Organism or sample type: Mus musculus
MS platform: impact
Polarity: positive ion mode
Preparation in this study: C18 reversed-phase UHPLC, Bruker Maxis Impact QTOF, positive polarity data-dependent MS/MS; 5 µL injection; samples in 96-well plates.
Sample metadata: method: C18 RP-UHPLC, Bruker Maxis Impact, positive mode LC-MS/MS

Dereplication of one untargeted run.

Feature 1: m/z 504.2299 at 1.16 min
86.0980;77 | 88.0388;9 (C3H6NO2+) | 129.1021;9 | 155.0826;12 (C7H11N2O2+) | 157.1000;15 | 158.0929;12 (C6H12N3O2+) | 159.0727;11 | 161.0928;24 (C6H13N2O3+) | 185.0575;53 (C7H9N2O4+) | 185.0937;9 (C8H13N2O3+) | 185.1288;29 (C9H17N2O2+) | 185.1631;9 | 187.1118;9 (C13H15O+) | 201.1248;17 (C9H17N2O3+) | 203.0664;80 (C7H11N2O5+) | 203.1046;44 (C8H15N2O4+) | 211.1066;9 | 213.0870;10 (C9H13N2O4+) | 215.1413;14 | 231.0615;100 (C8H11N2O6+) | 244.1673;12 (C11H22N3O3+) | 280.1273;12 (C8H18N5O6+) | 290.1335;25 | 298.1396;10 (C13H20N3O5+) | 316.1502;11 (C13H22N3O6+ loss of C7H12N2O4) | 344.1471;36 (C14H22N3O7+ loss of C6H12N2O3) | 345.1480;13 | 415.1837;10 (C17H27N4O8+ loss of C3H7NO2)
ID: C20H34N5O10+; most likely C20H33N5O10 as [M+H]+. No structure assigned. Confidence 0.95.
Chance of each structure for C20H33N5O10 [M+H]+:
- 19% CC(C)CC(NC(=O)C(CC(=O)O)NC(=O)C(N)CC(=O)O)C(=O)NC(C)C(=O)NC(C)C(=O)O (in silico)
- 81% not listed

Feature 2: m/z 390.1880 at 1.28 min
84.0457;46 (C4H6NO+) | 86.0977;50 (C5H12N+) | 101.0715;12 (C4H9N2O+) | 102.0559;75 (C4H8NO2+) | 112.0765;15 (C6H10NO+) | 116.0718;11 (C5H10NO2+) | 129.0663;34 (C5H9N2O2+) | 130.0518;10 | 130.0874;81 (C6H12NO2+) | 131.0865;13 (C10H11+) | 132.1027;100 (C6H14NO2+) | 141.0654;10 | 143.1182;54 (C7H15N2O+) | 155.0806;12 | 157.0967;18 | 167.0814;55 (C8H11N2O2+) | 168.0680;13 (C11H8N2+•) | 171.0766;11 (C7H11N2O3+) | 175.1096;33 | 185.0932;22 (C8H13N2O3+) | 186.0797;11 (C11H10N2O+•) | 189.1229;38 | 195.0764;33 (C9H11N2O3+ loss of C7H17NO5) | 197.1292;44 (C10H17N2O2+ loss of C6H11NO6) | 213.0882;32 (C9H13N2O4+ loss of C7H15NO4) | 231.0977;77 (C9H15N2O5+ loss of C7H13NO3) | 241.0819;17 (C10H13N2O5+ loss of C6H15NO3) | 243.1339;51 (C11H19N2O4+ loss of C5H9NO4)
ID: C16H28N3O8+; most likely C16H27N3O8 as [M+H]+. No structure assigned. Confidence 0.96.
Chance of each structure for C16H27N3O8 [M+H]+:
- 7% Glu-Glu-Ile, CCC(C)C(NC(=O)C(CCC(=O)O)NC(=O)C(N)CCC(=O)O)C(=O)O
- 6% Glu-Glu-Leu, CC(C)CC(NC(=O)C(CCC(=O)O)NC(=O)C(N)CCC(=O)O)C(=O)O
- 87% not listed

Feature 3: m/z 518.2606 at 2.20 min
70.0671;12 | 86.0991;4 | 136.0761;32 | 137.0777;4 | 141.1031;55 (C7H13N2O+) | 143.1188;4 | 147.1135;7 (C6H15N2O2+) | 155.0807;4 | 158.0922;4 (C6H12N3O2+) | 169.0976;100 (C8H13N2O2+) | 170.1020;8 | 171.1138;5 (C8H15N2O2+) | 175.1160;9 | 187.1090;89 (C8H15N2O3+) | 188.1114;8 | 201.1224;7 | 213.0898;4 | 233.1269;4 | 261.1245;8 (C14H17N2O3+) | 271.1829;4 (C17H23N2O+) | 288.2027;13 | 289.2036;5 | 332.1624;29 (C17H22N3O4+ loss of C8H14N2O3) | 333.1627;5 | 350.1719;10 (C17H24N3O5+ loss of C8H12N2O2) | 515.3271;7 | 516.2746;12 | 518.2610;7 (C25H36N5O7+ precursor)
ID: C25H36N5O7+; most likely C25H35N5O7 as [M+H]+. No structure assigned. Confidence 0.94.
Chance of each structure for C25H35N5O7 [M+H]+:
- 8% CC(N)C(=O)N1CCCC1C(=O)NC(Cc1ccc(O)cc1)C(=O)N1CCCC1C(=O)NC(C)C(=O)O (in silico)
- 3% CC(NC(=O)C1CCCN1C(=O)C(C)NC(=O)C1CCCN1C(=O)C(N)Cc1ccc(O)cc1)C(=O)O (in silico)
- 89% not listed

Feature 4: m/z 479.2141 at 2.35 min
86.0969;4 (C5H12N+) | 102.0576;3 | 104.0557;3 | 114.0545;4 | 116.0714;21 (C5H10NO2+) | 120.0822;4 | 128.0712;8 (C6H10NO2+) | 136.0762;100 | 137.0772;10 | 147.1156;4 | 151.0372;3 | 156.0669;5 (C7H10NO3+) | 159.0927;15 (C10H11N2+) | 173.0929;60 (C7H13N2O3+) | 174.0952;6 | 182.0827;4 | 201.0875;31 (C8H13N2O4+) | 201.1241;3 | 203.1053;5 | 207.1116;4 | 217.0821;3 | 231.1172;3 | 235.1099;3 | 277.1197;3 | 279.1355;16 (C14H19N2O4+) | 280.1355;3 | 364.1512;3 | 426.6535;3
ID: C22H31N4O8+; most likely C22H30N4O8 as [M+H]+. No structure assigned. Confidence 0.97.

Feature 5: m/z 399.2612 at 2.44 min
70.0676;8 | 84.0828;6 | 86.0984;28 | 110.0725;5 (C5H8N3+) | 120.0824;6 | 127.0526;3 | 129.1036;5 | 136.0743;4 | 143.0832;2 | 147.1142;3 | 172.0710;2 | 173.0922;100 (C7H13N2O3+) | 174.0972;7 | 176.1037;2 | 187.1448;3 | 199.1820;11 (C11H23N2O+) | 213.1257;3 | 215.1400;5 (C10H19N2O3+ loss of C9H16N2O2) | 226.1240;2 | 229.1588;2
ID: C19H35N4O5+; most likely C19H34N4O5 as [M+H]+. No structure assigned. Confidence 0.96.
